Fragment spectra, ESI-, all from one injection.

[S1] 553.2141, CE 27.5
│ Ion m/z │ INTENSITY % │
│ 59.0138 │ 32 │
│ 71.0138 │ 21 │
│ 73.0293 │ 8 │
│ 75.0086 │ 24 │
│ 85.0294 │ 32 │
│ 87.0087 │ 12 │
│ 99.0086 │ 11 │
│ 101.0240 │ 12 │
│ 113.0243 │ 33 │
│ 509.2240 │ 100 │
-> C23H37O15-; most likely C23H38O15 as [M-H]-. No structure assigned. Confidence 0.95.
Peak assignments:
- 509.2240 C22H37O13- loss of CO2
- 113.0243 C5H5O3-
- 101.0240 C4H5O3-
- 99.0086 C4H3O3-
- 87.0087 C3H3O3-
- 85.0294 C4H5O2-
- 75.0086 C2H3O3-
- 73.0293 C3H5O2-
- 71.0138 C3H3O2-
- 59.0138 C2H3O2-

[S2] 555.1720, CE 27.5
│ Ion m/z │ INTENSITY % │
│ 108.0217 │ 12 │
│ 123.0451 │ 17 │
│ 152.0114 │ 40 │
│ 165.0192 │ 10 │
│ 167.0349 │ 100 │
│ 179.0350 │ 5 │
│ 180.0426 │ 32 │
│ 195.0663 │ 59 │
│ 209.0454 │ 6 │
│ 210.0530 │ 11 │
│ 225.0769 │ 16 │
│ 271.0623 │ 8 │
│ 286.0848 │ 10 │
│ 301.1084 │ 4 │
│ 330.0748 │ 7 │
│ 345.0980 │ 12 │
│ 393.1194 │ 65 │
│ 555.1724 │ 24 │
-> C25H31O14-; most likely C25H32O14 as [M-H]-. No structure assigned. Confidence 1.00.
Peak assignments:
- 555.1724 precursor
- 393.1194 C19H21O9-
- 345.0980 C18H17O7-
- 301.1084 C17H17O5-
- 271.0623 C15H11O5-
- 225.0769 C11H13O5-
- 210.0530 C10H10O5-•
- 209.0454 C10H9O5-
- 195.0663 C10H11O4-
- 180.0426 C9H8O4-•
- 179.0350 C9H7O4-
- 167.0349 C8H7O4-
- 165.0192 C8H5O4-
- 152.0114 C7H4O4-•
- 123.0451 C7H7O2-
- 108.0217 C6H4O2-•
Chance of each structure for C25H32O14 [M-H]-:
- COc1cc(C(=O)O)ccc1OC(CO)C(O)c1cc(OC)c(OC2OC(CO)C(O)C(O)C2O)c(OC)c1 (in silico) (0.12)
- not listed (0.88)

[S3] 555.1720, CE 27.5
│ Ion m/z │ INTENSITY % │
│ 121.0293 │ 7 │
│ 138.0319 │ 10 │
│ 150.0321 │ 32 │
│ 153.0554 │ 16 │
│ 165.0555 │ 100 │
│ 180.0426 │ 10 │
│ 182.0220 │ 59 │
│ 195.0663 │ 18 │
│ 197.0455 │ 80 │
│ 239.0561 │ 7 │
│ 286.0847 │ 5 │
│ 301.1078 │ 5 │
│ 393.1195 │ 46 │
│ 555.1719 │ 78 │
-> C25H31O14-; most likely C25H32O14 as [M-H]-. No structure assigned. Confidence 1.00.
Peak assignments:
- 555.1719 precursor
- 393.1195 C19H21O9-
- 301.1078 C17H17O5-
- 239.0561 C11H11O6-
- 197.0455 C9H9O5-
- 195.0663 C10H11O4-
- 182.0220 C8H6O5-•
- 165.0555 C9H9O3-
- 153.0554 C8H9O3-
- 150.0321 C8H6O3-•
- 138.0319 C7H6O3-•
- 121.0293 C7H5O2-

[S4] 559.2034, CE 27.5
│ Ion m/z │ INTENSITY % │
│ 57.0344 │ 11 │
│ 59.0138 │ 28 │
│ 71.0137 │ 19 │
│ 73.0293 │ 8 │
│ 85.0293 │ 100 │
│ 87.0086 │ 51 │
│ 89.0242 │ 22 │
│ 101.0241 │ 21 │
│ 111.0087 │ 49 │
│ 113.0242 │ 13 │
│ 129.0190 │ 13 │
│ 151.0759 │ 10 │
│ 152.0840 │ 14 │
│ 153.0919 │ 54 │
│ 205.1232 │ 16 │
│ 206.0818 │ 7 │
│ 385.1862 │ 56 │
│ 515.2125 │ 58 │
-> C25H35O14-; most likely C25H36O14 as [M-H]-. No structure assigned. Confidence 0.99.
Peak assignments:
- 385.1862 C19H29O8-
- 205.1232 C13H17O2-
- 153.0919 C9H13O2-
- 152.0840 C9H12O2-•
- 151.0759 C9H11O2-
- 129.0190 C5H5O4-
- 113.0242 C5H5O3-
- 111.0087 C5H3O3-
- 101.0241 C4H5O3-
- 89.0242 C3H5O3-
- 87.0086 C3H3O3-
- 85.0293 C4H5O2-
- 73.0293 C3H5O2-
- 71.0137 C3H3O2-
- 59.0138 C2H3O2-
- 57.0344 C3H5O-

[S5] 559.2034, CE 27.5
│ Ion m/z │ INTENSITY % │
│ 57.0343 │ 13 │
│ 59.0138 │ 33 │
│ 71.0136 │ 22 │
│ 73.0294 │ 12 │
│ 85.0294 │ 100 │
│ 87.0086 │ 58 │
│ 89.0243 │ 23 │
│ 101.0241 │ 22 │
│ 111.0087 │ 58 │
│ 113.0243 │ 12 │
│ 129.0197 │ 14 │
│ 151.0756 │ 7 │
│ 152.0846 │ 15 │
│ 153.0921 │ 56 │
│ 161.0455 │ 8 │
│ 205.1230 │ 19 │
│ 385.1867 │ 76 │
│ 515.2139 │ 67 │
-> The ion is C25H35O14-. Confidence 1.00.
Peak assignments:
- 515.2139 C24H35O12- loss of CO2
- 385.1867 C19H29O8-
- 205.1230 C13H17O2-
- 161.0455 C6H9O5-
- 153.0921 C9H13O2-
- 152.0846 C9H12O2-•
- 129.0197 C5H5O4-
- 113.0243 C5H5O3-
- 111.0087 C5H3O3-
- 101.0241 C4H5O3-
- 89.0243 C3H5O3-
- 87.0086 C3H3O3-
- 85.0294 C4H5O2-
- 73.0294 C3H5O2-
- 71.0136 C3H3O2-
- 59.0138 C2H3O2-
- 57.0343 C3H5O-

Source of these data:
Species named by the depositors: Selaginella moellendorffii
MS platform: Q Exactive
Data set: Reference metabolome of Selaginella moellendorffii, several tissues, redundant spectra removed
